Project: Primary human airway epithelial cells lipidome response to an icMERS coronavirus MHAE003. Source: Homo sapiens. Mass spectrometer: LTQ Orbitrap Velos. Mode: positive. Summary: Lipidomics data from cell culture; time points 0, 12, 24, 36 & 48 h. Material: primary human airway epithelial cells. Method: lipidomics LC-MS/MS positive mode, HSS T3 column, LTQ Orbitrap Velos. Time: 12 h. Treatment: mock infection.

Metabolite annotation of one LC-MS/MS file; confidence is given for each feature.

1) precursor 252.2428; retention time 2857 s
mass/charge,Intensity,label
140.1434,100,C9H18N+
153.1385,45,C9H17N2+
195.1853,19,C12H23N2+
180.1744,8,C12H22N+
138.1277,8,C9H16N+
252.2447,6,C15H30N3+ precursor
98.0965,5,C6H12N+
Best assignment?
C15H30N3+; most likely C15H29N3 as [M+H]+. No structure assigned. Confidence 0.98.

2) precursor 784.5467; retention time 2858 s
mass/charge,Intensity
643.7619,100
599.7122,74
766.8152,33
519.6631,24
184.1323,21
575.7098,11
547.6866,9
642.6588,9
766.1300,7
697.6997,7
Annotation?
No annotation.

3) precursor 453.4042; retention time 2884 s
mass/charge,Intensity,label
169.1334,100,C9H17N2O+
154.1225,37,C9H16NO+
137.1073,28,C8H13N2+
155.1179,26,C8H15N2O+
151.1229,20,C9H15N2+
94.0652,14,C6H8N+
114.0913,14,C6H12NO+
96.0809,13,C6H10N+
153.1385,12,C9H17N2+
136.1119,10,C9H14N+
Identity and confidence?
Composition C27H53N2O3+; not identified further. Confidence 0.93.

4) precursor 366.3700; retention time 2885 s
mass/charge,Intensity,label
366.3732,100,C24H48NO+ precursor
349.3465,26,C24H45O+
331.3360,18,C24H43+
97.1013,8,C7H13+
111.1169,6,C8H15+
95.0856,5,C7H11+
109.1013,5,C8H13+
114.0914,5,C6H12NO+
135.1168,5,C10H15+
128.1070,5,C7H14NO+
What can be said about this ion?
C24H48NO+; most likely C24H47NO as [M+H]+. No structure assigned. Class: Fatty Acyls. Confidence 0.98.

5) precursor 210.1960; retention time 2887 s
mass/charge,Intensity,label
153.1383,100,C9H17N2+
138.1275,49,C9H16N+
98.0964,21,C6H12N+
210.1954,19,C12H24N3+ precursor
113.1071,11,C6H13N2+
193.1693,9,C12H21N2+
96.0806,4,C6H10N+
Which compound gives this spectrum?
C12H24N3+; most likely C12H23N3 as [M+H]+. No structure assigned. Confidence 0.85.

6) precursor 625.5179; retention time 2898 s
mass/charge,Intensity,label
625.5146,100,C41H69O4+ precursor
95.0855,66,C7H11+
93.0699,57,C7H9+
121.1010,50,C9H13+
109.1011,46,C8H13+
107.0855,41,C8H11+
135.1167,34,C10H15+
97.1012,25,C7H13+
91.0542,23,C7H7+
123.1168,20,C9H15+
What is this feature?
Composition C41H69O4+; not identified further. Class: Glycerolipids. Confidence 0.98.

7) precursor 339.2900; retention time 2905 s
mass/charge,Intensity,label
339.2899,100,C21H39O3+ precursor
95.0856,24,C7H11+
97.1013,18,C7H13+
121.1011,16,C9H13+
109.1012,16,C8H13+
135.1167,13,C10H15+
149.1324,9,C11H17+
111.1169,8,C8H15+
123.1168,7,C9H15+
107.0856,6,C8H11+
What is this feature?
Composition C21H39O3+; not identified further. Confidence 1.00.

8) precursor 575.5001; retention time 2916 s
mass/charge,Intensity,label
575.5010,100,C37H67O4+ precursor
313.2733,98,C19H37O3+
95.0855,81,C7H11+
109.1011,48,C8H13+
123.1167,33,C9H15+
121.1009,27,C9H13+
97.1011,27,C7H13+
135.1166,21,C10H15+
137.1322,18,C10H17+
97.0648,14,C6H9O+
What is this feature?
C37H67O4+; most likely C37H68O5 as [M+H-H2O]+. No structure assigned. Class: Glycerolipids. Confidence 0.92.

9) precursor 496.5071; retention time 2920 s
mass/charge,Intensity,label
496.5083,100,C32H66NO2+ precursor
478.4977,11,C32H64NO+
123.1167,10,C9H15+
140.1433,9,C9H18N+
99.0915,7,
109.1011,7,C8H13+
440.2064,6,
127.1115,6,C8H15O+
95.0855,5,C7H11+
184.0731,4,
Best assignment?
C32H66NO2+ fits the precursor and fragments; [M+H]+ of C32H65NO2. Structure not assigned.

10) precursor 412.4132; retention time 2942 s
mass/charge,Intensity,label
394.4038,100,C26H52NO+
300.3255,37,C19H42NO+
412.4190,36,C26H54NO2+ precursor
338.3782,24,C23H48N+
382.4033,18,C25H52NO+
352.3925,17,C24H50N+
301.3293,17,
366.3751,12,C24H48NO+
97.1011,12,C7H13+
297.3349,11,
Annotation?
C26H54NO2+; most likely C26H53NO2 as [M+H]+. No structure assigned. Confidence 0.93.

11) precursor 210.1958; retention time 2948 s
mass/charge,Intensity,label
153.1384,100,C9H17N2+
138.1275,44,C9H16N+
210.1959,23,C12H24N3+ precursor
98.0964,17,C6H12N+
113.1073,12,C6H13N2+
193.1695,9,C12H21N2+
150.0911,5,
96.0809,4,C6H10N+
Best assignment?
C12H24N3+; most likely C12H23N3 as [M+H]+. No structure assigned. Confidence 0.85.

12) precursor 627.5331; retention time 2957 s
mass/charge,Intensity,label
627.5340,100,C41H71O4+ precursor
95.0855,61,C7H11+
93.0699,43,C7H9+
121.1011,42,C9H13+
109.1011,36,C8H13+
135.1167,32,C10H15+
107.0855,31,C8H11+
314.3414,25,
97.1012,22,C7H13+
177.1635,22,C13H21+
Annotation?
C41H71O4+; most likely C41H72O5 as [M+H-H2O]+. No structure assigned. Class: Glycerolipids. Confidence 0.99.
